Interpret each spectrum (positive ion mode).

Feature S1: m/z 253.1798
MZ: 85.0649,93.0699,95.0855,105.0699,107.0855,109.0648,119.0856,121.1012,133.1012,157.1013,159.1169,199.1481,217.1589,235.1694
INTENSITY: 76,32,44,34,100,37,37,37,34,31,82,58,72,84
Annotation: Ion C15H25O3+, likely [M+H]+ of C15H24O3; structure open. Elutes at 512 s.

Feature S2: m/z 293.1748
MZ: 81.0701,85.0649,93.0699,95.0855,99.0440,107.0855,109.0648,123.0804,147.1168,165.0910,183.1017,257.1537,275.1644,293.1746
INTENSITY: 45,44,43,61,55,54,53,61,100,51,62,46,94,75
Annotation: The ion is C17H25O4+. Elutes at 512 s.

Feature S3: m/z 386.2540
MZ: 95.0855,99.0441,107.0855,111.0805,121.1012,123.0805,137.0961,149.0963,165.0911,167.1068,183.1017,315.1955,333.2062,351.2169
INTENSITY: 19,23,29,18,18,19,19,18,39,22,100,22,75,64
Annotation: The ion is C20H36NO6+. Elutes at 512 s.

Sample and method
Source given for the study: environmental samples
Acquired on: Q Exactive
Study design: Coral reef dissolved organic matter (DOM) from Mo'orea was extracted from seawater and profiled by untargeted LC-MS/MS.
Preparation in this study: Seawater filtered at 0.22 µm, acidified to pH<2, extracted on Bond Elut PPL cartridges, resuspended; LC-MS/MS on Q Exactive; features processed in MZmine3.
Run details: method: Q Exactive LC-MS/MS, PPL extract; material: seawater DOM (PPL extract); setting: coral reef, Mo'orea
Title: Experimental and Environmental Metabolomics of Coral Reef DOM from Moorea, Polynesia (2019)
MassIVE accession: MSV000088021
